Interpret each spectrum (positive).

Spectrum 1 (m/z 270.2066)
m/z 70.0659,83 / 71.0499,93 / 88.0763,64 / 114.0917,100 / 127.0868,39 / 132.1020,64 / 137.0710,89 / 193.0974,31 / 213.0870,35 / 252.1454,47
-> The ion is C15H28NO3+. It comes off at 609 s.
Annotated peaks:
- 70.0659: C4H8N+
- 71.0499: C4H7O+
- 88.0763: C4H10NO+
- 114.0917: C6H12NO+
- 132.1020: C6H14NO2+

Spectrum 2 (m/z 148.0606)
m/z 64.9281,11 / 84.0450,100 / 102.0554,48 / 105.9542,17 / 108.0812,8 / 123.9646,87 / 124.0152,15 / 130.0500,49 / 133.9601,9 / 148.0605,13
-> glutamic acid, NC(CCC(=O)O)C(=O)O; C5H9NO4, [M+H]+. No standard was run. It comes off at 610 s.
Annotated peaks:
- 84.0450: C4H6NO+ loss of CH2O2 + H2O
- 102.0554: C4H8NO2+ loss of CH2O2
- 130.0500: C5H8NO3+ loss of H2O
- 148.0605: precursor
Candidates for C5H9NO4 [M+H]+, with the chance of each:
- glutamic acid, NC(CCC(=O)O)C(=O)O (0.93)
- none of these (0.07)

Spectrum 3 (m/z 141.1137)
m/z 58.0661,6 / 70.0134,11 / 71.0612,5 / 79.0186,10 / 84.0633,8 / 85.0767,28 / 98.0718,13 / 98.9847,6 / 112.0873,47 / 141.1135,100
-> C6H13N4+; most likely C6H12N4 as [M+H]+. No structure assigned. It comes off at 617 s.
Annotated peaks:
- 58.0661: C3H8N+ loss of C3H5N3
- 71.0612: C3H7N2+ loss of C3H6N2
- 85.0767: C4H9N2+ loss of C2H4N2
- 98.0718: C4H8N3+ loss of C2H5N
- 112.0873: C5H10N3+ loss of CH3N
- 141.1135: precursor

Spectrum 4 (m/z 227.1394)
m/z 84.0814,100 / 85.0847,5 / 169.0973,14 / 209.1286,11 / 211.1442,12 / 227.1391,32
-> C11H19N2O3+; most likely C11H18N2O3 as [M+H]+. No structure assigned. It comes off at 618 s.
Annotated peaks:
- 84.0814: C5H10N+
- 169.0973: C8H13N2O2+ loss of C3H6O
- 209.1286: C11H17N2O2+ loss of H2O
- 227.1391: precursor
Candidates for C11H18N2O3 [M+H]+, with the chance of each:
- 1-(piperidine-2-carbonyl)pyrrolidine-2-carboxylic acid, O=C(O)C1CCCN1C(=O)C1CCCCN1 (0.19)
- CC1(C(=O)N2CCCC2C(=O)O)CCCN1 (0.03)
- none of these (0.78)

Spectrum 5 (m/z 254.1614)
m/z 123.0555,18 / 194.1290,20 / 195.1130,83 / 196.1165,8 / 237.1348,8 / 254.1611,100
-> The ion is C11H20N5O2+. It comes off at 619 s.
Annotated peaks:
- 123.0555: C6H7N2O+
- 194.1290: C10H16N3O+ loss of CH4N2O
- 195.1130: C10H15N2O2+ loss of CH5N3
- 237.1348: C11H17N4O2+ loss of NH3
- 254.1611: precursor

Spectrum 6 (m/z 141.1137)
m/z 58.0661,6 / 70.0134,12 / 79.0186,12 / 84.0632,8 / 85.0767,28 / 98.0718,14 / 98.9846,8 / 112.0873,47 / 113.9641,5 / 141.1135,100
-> C6H13N4+; most likely C6H12N4 as [M+H]+. No structure assigned. It comes off at 629 s.
Annotated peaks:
- 58.0661: C3H8N+ loss of C3H5N3
- 85.0767: C4H9N2+ loss of C2H4N2
- 98.0718: C4H8N3+ loss of C2H5N
- 112.0873: C5H10N3+ loss of CH3N
- 141.1135: precursor

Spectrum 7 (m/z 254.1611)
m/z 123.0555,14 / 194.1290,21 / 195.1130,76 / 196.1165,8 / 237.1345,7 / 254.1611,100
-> The ion is C11H20N5O2+. It comes off at 631 s.
Annotated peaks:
- 123.0555: C6H7N2O+
- 194.1290: C10H16N3O+ loss of CH4N2O
- 195.1130: C10H15N2O2+ loss of CH5N3
- 237.1345: C11H17N4O2+ loss of NH3
- 254.1611: precursor

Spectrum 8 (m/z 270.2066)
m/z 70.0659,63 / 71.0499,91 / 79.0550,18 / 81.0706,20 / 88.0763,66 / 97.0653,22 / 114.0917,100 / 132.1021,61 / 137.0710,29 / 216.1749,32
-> The ion is C15H28NO3+. It comes off at 632 s.
Annotated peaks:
- 70.0659: C4H8N+
- 71.0499: C4H7O+
- 79.0550: C6H7+
- 81.0706: C6H9+
- 88.0763: C4H10NO+
- 97.0653: C6H9O+
- 114.0917: C6H12NO+
- 132.1021: C6H14NO2+
- 216.1749: C15H22N+ loss of 3 H2O

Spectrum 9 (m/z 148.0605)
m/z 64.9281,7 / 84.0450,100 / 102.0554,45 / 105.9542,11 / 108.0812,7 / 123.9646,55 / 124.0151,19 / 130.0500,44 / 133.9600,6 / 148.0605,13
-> glutamic acid, NC(CCC(=O)O)C(=O)O; C5H9NO4, [M+H]+. No standard was run. Class: Carboxylic acids and derivatives. It comes off at 633 s.
Annotated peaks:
- 84.0450: C4H6NO+ loss of CH2O2 + H2O
- 102.0554: C4H8NO2+ loss of CH2O2
- 130.0500: C5H8NO3+ loss of H2O
- 148.0605: precursor
Candidates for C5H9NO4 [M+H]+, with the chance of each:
- glutamic acid, NC(CCC(=O)O)C(=O)O (0.93)
- none of these (0.07)

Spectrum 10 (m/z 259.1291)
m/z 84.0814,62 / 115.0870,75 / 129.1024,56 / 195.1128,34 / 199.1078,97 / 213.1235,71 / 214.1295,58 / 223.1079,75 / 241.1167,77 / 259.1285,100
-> The ion is C11H19N2O5+. It comes off at 634 s.
Annotated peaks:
- 84.0814: C5H10N+
- 115.0870: C5H11N2O+
- 129.1024: C6H13N2O+
- 195.1128: C10H15N2O2+ loss of CH2O2 + H2O
- 199.1078: C9H15N2O3+ loss of C2H4O2
- 213.1235: C10H17N2O3+ loss of CH2O2
- 223.1079: C11H15N2O3+ loss of 2 H2O
- 259.1285: precursor
Candidates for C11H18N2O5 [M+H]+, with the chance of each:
- NCCCC(NC(=O)CC=CCC(=O)O)C(=O)O (in silico) (0.15)
- none of these (0.85)

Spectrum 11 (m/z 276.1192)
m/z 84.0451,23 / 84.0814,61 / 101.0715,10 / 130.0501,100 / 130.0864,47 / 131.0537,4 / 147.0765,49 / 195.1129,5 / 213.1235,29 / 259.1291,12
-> The ion is C10H18N3O6+. It comes off at 639 s.
Annotated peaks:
- 84.0451: C4H6NO+
- 84.0814: C5H10N+
- 101.0715: C4H9N2O+
- 130.0501: C5H8NO3+
- 130.0864: C6H12NO2+
- 147.0765: C5H11N2O3+

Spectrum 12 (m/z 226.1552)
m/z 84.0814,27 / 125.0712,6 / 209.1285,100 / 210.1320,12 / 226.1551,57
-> C11H20N3O2+; most likely C11H19N3O2 as [M+H]+. No structure assigned. It comes off at 642 s.
Annotated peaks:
- 84.0814: C5H10N+
- 125.0712: C6H9N2O+
- 209.1285: C11H17N2O2+ loss of NH3
- 226.1551: precursor
Candidates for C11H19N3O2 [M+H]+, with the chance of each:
- NCCCCC1NC(=O)C2CCCN2C1=O (0.40)
- none of these (0.60)

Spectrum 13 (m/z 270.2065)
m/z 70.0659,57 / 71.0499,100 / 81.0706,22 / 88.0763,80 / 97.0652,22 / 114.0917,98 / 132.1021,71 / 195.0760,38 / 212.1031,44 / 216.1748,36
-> The ion is C15H28NO3+. It comes off at 643 s.
Annotated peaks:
- 70.0659: C4H8N+
- 71.0499: C4H7O+
- 81.0706: C6H9+
- 88.0763: C4H10NO+
- 97.0652: C6H9O+
- 114.0917: C6H12NO+
- 132.1021: C6H14NO2+
- 216.1748: C15H22N+ loss of 3 H2O

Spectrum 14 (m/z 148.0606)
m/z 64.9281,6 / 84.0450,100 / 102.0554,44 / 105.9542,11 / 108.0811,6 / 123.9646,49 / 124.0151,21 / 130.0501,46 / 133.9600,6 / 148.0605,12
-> glutamic acid, NC(CCC(=O)O)C(=O)O; C5H9NO4, [M+H]+. No standard was run. Class: Carboxylic acids and derivatives. It comes off at 644 s.
Annotated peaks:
- 84.0450: C4H6NO+ loss of CH2O2 + H2O
- 102.0554: C4H8NO2+ loss of CH2O2
- 130.0501: C5H8NO3+ loss of H2O
- 148.0605: precursor
Candidates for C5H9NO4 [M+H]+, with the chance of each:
- glutamic acid, NC(CCC(=O)O)C(=O)O (0.93)
- none of these (0.07)

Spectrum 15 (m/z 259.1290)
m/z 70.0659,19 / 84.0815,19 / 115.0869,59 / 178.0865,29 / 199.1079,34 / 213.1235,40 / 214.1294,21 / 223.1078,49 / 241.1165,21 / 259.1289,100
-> The ion is C11H19N2O5+. It comes off at 645 s.
Annotated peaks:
- 70.0659: C4H8N+
- 84.0815: C5H10N+
- 115.0869: C5H11N2O+
- 178.0865: C10H12NO2+ loss of CH7NO3
- 199.1079: C9H15N2O3+ loss of C2H4O2
- 213.1235: C10H17N2O3+ loss of CH2O2
- 223.1078: C11H15N2O3+ loss of 2 H2O
- 259.1289: precursor
Candidates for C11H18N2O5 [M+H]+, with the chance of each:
- NCCCC(NC(=O)CC=CCC(=O)O)C(=O)O (in silico) (0.15)
- none of these (0.85)

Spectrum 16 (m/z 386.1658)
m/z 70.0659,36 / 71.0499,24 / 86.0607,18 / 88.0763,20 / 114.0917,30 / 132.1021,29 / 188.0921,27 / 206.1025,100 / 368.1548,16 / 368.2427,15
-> C14H28NO11+; most likely C14H27NO11 as [M+H]+. No structure assigned. It comes off at 649 s.
Annotated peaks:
- 70.0659: C4H8N+
- 71.0499: C4H7O+
- 86.0607: C4H8NO+
- 88.0763: C4H10NO+
- 114.0917: C6H12NO+
- 132.1021: C6H14NO2+
- 188.0921: C8H14NO4+
- 206.1025: C8H16NO5+

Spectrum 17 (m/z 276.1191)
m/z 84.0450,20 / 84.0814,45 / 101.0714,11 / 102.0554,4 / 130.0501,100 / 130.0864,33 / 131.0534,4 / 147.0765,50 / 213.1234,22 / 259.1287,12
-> The ion is C10H18N3O6+. It comes off at 650 s.
Annotated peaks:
- 84.0450: C4H6NO+
- 84.0814: C5H10N+
- 101.0714: C4H9N2O+
- 102.0554: C4H8NO2+
- 130.0501: C5H8NO3+
- 130.0864: C6H12NO2+
- 147.0765: C5H11N2O3+

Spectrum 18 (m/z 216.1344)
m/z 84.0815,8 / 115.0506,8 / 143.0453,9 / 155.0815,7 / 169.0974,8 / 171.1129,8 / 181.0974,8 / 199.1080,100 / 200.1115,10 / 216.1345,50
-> The ion is C9H18N3O3+. It comes off at 651 s.
Annotated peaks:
- 84.0815: C5H10N+
- 115.0506: C4H7N2O2+
- 143.0453: C5H7N2O3+ loss of C4H11N
- 155.0815: C7H11N2O2+ loss of C2H7NO
- 169.0974: C8H13N2O2+ loss of CH5NO
- 171.1129: C8H15N2O2+ loss of CH3NO
- 181.0974: C9H13N2O2+ loss of H2O + NH3
- 199.1080: C9H15N2O3+ loss of NH3

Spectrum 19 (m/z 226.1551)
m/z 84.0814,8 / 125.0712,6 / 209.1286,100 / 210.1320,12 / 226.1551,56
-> C11H20N3O2+; most likely C11H19N3O2 as [M+H]+. No structure assigned. It comes off at 654 s.
Annotated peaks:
- 84.0814: C5H10N+
- 125.0712: C6H9N2O+
- 209.1286: C11H17N2O2+ loss of NH3
- 226.1551: precursor
Candidates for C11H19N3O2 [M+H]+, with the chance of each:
- NCCCCC1NC(=O)C2CCCN2C1=O (0.40)
- none of these (0.60)

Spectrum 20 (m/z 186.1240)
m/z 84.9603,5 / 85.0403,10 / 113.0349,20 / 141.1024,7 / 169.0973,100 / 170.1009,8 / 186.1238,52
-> The ion is C8H16N3O2+. It comes off at 654 s.
Annotated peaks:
- 85.0403: C3H5N2O+
- 113.0349: C4H5N2O2+ loss of C4H11N
- 141.1024: C7H13N2O+ loss of CH3NO
- 169.0973: C8H13N2O2+ loss of NH3
- 186.1238: precursor
Candidates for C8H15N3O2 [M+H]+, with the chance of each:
- NCCCCC1NC(=O)CNC1=O (0.33)
- none of these (0.67)

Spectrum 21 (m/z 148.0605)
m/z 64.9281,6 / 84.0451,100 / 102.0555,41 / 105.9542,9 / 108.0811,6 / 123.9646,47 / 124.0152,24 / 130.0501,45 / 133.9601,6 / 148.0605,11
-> glutamic acid, NC(CCC(=O)O)C(=O)O; C5H9NO4, [M+H]+. No standard was run. It comes off at 656 s.
Annotated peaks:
- 84.0451: C4H6NO+ loss of CH2O2 + H2O
- 102.0555: C4H8NO2+ loss of CH2O2
- 130.0501: C5H8NO3+ loss of H2O
- 148.0605: precursor
Candidates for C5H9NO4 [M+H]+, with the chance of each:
- glutamic acid, NC(CCC(=O)O)C(=O)O (0.93)
- none of these (0.07)

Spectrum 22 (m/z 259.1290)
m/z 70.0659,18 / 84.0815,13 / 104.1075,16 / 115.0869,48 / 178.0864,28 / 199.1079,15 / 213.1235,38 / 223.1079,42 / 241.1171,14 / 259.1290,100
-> The ion is C11H19N2O5+. It comes off at 657 s.
Annotated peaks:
- 70.0659: C4H8N+
- 84.0815: C5H10N+
- 104.1075: C5H14NO+
- 115.0869: C5H11N2O+
- 178.0864: C10H12NO2+ loss of CH7NO3
- 199.1079: C9H15N2O3+ loss of C2H4O2
- 213.1235: C10H17N2O3+ loss of CH2O2
- 223.1079: C11H15N2O3+ loss of 2 H2O
- 259.1290: precursor
Candidates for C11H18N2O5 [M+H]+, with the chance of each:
- NCCCC(NC(=O)CC=CCC(=O)O)C(=O)O (in silico) (0.15)
- none of these (0.85)

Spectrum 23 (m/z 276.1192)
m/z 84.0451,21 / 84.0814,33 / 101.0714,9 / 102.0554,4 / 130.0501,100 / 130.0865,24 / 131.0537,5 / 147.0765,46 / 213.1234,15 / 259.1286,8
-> The ion is C10H18N3O6+. Class: Carboxylic acids and derivatives. It comes off at 662 s.
Annotated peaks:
- 84.0451: C4H6NO+
- 84.0814: C5H10N+
- 101.0714: C4H9N2O+
- 102.0554: C4H8NO2+
- 130.0501: C5H8NO3+
- 130.0865: C6H12NO2+
- 147.0765: C5H11N2O3+

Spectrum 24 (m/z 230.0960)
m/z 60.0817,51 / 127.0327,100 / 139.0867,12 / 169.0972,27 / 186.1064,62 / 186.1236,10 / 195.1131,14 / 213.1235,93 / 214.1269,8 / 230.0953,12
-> The ion is C9H16N3O2S+. It comes off at 662 s.
Annotated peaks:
- 60.0817: C3H10N+
- 127.0327: C5H7N2S+
- 139.0867: C7H11N2O+ loss of C2H5NOS
- 169.0972: C8H13N2O2+ loss of CH3NS
- 186.1064: C8H16N3S+ loss of CO2
- 186.1236: C8H16N3O2+ loss of CS
- 230.0953: precursor

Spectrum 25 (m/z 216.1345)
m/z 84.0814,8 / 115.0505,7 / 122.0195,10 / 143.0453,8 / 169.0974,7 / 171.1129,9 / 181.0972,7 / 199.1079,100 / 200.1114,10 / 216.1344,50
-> The ion is C9H18N3O3+. It comes off at 663 s.
Annotated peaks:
- 84.0814: C5H10N+
- 115.0505: C4H7N2O2+
- 143.0453: C5H7N2O3+ loss of C4H11N
- 169.0974: C8H13N2O2+ loss of CH5NO
- 171.1129: C8H15N2O2+ loss of CH3NO
- 181.0972: C9H13N2O2+ loss of H2O + NH3
- 199.1079: C9H15N2O3+ loss of NH3

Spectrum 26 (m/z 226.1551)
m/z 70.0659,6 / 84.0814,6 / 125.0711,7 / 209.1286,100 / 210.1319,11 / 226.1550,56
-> C11H20N3O2+; most likely C11H19N3O2 as [M+H]+. No structure assigned. It comes off at 665 s.
Annotated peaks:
- 70.0659: C4H8N+
- 84.0814: C5H10N+
- 125.0711: C6H9N2O+
- 209.1286: C11H17N2O2+ loss of NH3
- 226.1550: precursor
Candidates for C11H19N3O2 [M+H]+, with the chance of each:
- NCCCCC1NC(=O)C2CCCN2C1=O (0.40)
- none of these (0.60)

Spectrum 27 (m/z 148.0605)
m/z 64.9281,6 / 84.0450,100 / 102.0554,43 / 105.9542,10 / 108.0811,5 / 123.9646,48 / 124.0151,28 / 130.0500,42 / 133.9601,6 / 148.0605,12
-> glutamic acid, NC(CCC(=O)O)C(=O)O; C5H9NO4, [M+H]+. No standard was run. It comes off at 667 s.
Annotated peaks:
- 84.0450: C4H6NO+ loss of CH2O2 + H2O
- 102.0554: C4H8NO2+ loss of CH2O2
- 130.0500: C5H8NO3+ loss of H2O
- 148.0605: precursor
Candidates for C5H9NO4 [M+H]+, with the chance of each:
- glutamic acid, NC(CCC(=O)O)C(=O)O (0.93)
- none of these (0.07)

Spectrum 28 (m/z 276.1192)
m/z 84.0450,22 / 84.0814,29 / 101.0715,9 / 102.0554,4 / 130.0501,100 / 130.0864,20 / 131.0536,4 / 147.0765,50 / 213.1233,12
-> The ion is C10H18N3O6+. It comes off at 673 s.
Annotated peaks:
- 84.0450: C4H6NO+
- 84.0814: C5H10N+
- 101.0715: C4H9N2O+
- 102.0554: C4H8NO2+
- 130.0501: C5H8NO3+
- 130.0864: C6H12NO2+
- 147.0765: C5H11N2O3+

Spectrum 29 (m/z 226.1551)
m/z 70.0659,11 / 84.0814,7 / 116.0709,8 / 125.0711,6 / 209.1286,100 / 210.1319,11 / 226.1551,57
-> The ion is C11H20N3O2+. It comes off at 676 s.
Annotated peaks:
- 70.0659: C4H8N+
- 84.0814: C5H10N+
- 116.0709: C5H10NO2+
- 125.0711: C6H9N2O+
- 209.1286: C11H17N2O2+ loss of NH3
- 226.1551: precursor

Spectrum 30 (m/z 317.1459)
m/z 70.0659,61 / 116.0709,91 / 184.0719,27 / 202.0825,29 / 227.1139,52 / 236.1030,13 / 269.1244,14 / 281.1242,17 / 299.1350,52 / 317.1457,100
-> C12H21N4O6+; most likely C12H20N4O6 as [M+H]+. No structure assigned. It comes off at 677 s.
Annotated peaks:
- 70.0659: C4H8N+
- 116.0709: C5H10NO2+
- 184.0719: C7H10N3O3+
- 202.0825: C7H12N3O4+
- 227.1139: C9H15N4O3+ loss of C3H6O3
- 236.1030: C11H14N3O3+ loss of CH7NO3
- 269.1244: C11H17N4O4+ loss of CH4O2
- 281.1242: C12H17N4O4+ loss of 2 H2O
- 299.1350: C12H19N4O5+ loss of H2O
- 317.1457: precursor
Candidates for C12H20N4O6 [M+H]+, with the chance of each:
- NC(CCCN=C1N=C(CC(O)C(O)CO)C(=O)N1)C(=O)O (0.35)
- none of these (0.65)

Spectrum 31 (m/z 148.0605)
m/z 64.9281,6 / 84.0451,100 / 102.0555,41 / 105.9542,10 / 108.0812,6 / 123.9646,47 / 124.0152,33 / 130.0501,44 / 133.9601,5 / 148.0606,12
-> glutamic acid, NC(CCC(=O)O)C(=O)O; C5H9NO4, [M+H]+. No standard was run. It comes off at 679 s.
Annotated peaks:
- 84.0451: C4H6NO+ loss of CH2O2 + H2O
- 102.0555: C4H8NO2+ loss of CH2O2
- 130.0501: C5H8NO3+ loss of H2O
- 148.0606: precursor
Candidates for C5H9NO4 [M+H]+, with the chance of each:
- glutamic acid, NC(CCC(=O)O)C(=O)O (0.92)
- none of these (0.08)

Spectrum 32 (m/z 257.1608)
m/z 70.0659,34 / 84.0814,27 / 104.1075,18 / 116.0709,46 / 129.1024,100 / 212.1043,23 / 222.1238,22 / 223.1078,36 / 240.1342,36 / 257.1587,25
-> The ion is C11H21N4O3+. It comes off at 682 s.
Annotated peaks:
- 70.0659: C4H8N+
- 84.0814: C5H10N+
- 104.1075: C5H14NO+
- 116.0709: C5H10NO2+
- 129.1024: C6H13N2O+
- 212.1043: C9H14N3O3+ loss of C2H7N
- 222.1238: C11H16N3O2+ loss of H2O + NH3
- 240.1342: C11H18N3O3+ loss of NH3
- 257.1587: precursor
Candidates, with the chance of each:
- NCCCCC1NC(=O)C(CCC(N)=O)NC1=O as [M+H]+ (in silico) (0.06)
- NC(=O)CCC(N)C(=O)NC1CCCCNC1=O as [M+H]+ (in silico) (0.05)
- Gln-Lys, NCCCCC(NC(=O)C(N)CCC(N)=O)C(=O)O as [M+H-H2O]+ (0.04)
- none of these (0.85)

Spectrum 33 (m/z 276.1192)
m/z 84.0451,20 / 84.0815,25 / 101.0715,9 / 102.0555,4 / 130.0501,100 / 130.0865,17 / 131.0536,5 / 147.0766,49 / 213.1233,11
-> The ion is C10H18N3O6+. Class: Carboxylic acids and derivatives. It comes off at 685 s.
Annotated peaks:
- 84.0451: C4H6NO+
- 84.0815: C5H10N+
- 101.0715: C4H9N2O+
- 102.0555: C4H8NO2+
- 130.0501: C5H8NO3+
- 130.0865: C6H12NO2+
- 147.0766: C5H11N2O3+

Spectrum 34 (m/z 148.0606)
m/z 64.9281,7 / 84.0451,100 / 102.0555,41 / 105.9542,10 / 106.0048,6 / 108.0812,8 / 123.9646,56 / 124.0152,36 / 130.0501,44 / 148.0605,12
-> glutamic acid, NC(CCC(=O)O)C(=O)O; C5H9NO4, [M+H]+. No standard was run. It comes off at 690 s.
Annotated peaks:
- 84.0451: C4H6NO+ loss of CH2O2 + H2O
- 102.0555: C4H8NO2+ loss of CH2O2
- 130.0501: C5H8NO3+ loss of H2O
- 148.0605: precursor
Candidates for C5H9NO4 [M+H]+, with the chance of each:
- glutamic acid, NC(CCC(=O)O)C(=O)O (0.92)
- none of these (0.08)

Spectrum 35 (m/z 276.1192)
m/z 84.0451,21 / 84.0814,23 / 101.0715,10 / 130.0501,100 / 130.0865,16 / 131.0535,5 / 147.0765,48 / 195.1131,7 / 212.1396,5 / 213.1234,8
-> The ion is C10H18N3O6+. It comes off at 696 s.
Annotated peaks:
- 84.0451: C4H6NO+
- 84.0814: C5H10N+
- 101.0715: C4H9N2O+
- 130.0501: C5H8NO3+
- 130.0865: C6H12NO2+
- 147.0765: C5H11N2O3+

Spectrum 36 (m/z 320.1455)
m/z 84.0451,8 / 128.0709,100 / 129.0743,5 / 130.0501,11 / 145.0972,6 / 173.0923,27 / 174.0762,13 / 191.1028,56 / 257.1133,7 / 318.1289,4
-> The ion is C12H22N3O7+. Class: Carboxylic acids and derivatives. It comes off at 698 s.
Annotated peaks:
- 84.0451: C4H6NO+
- 128.0709: C6H10NO2+
- 130.0501: C5H8NO3+
- 145.0972: C6H13N2O2+
- 173.0923: C7H13N2O3+
- 174.0762: C7H12NO4+
- 191.1028: C7H15N2O4+
- 257.1133: C11H17N2O5+ loss of CH5NO2

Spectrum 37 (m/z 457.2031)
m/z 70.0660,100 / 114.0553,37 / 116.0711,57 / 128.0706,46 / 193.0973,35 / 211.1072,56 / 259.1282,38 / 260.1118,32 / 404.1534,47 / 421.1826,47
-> C17H33N2O12+; most likely C17H32N2O12 as [M+H]+. No structure assigned. It comes off at 705 s.
Annotated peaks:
- 70.0660: C4H8N+
- 114.0553: C5H8NO2+
- 116.0711: C5H10NO2+
- 128.0706: C6H10NO2+
- 193.0973: C10H13N2O2+
- 421.1826: C17H29N2O10+ loss of 2 H2O

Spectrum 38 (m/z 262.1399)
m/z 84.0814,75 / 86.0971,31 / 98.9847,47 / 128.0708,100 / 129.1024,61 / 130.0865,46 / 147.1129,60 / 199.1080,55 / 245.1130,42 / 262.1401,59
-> The ion is C10H20N3O5+. Class: Carboxylic acids and derivatives. It comes off at 706 s.
Annotated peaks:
- 84.0814: C5H10N+
- 86.0971: C5H12N+
- 128.0708: C6H10NO2+
- 129.1024: C6H13N2O+
- 130.0865: C6H12NO2+
- 147.1129: C6H15N2O2+
- 199.1080: C9H15N2O3+ loss of CH5NO2
- 245.1130: C10H17N2O5+ loss of NH3
- 262.1401: precursor

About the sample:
Source: Streptomyces nojiriensis
Acquired on: Q Exactive HF
Strain: JCM 3382
Genotype: wild type
Genome: CP071139
Material: culture extract
Dataset: LC-MS/MS analaysis of Streptomyces nojiriensis JCM 3382 for secondary metabolite screening
Tags: Streptomyces nojiriensis JCM 3382, antibiotics, nojirimycin, biosynthetic gene cluster, secondary metabolism, comparative genomics
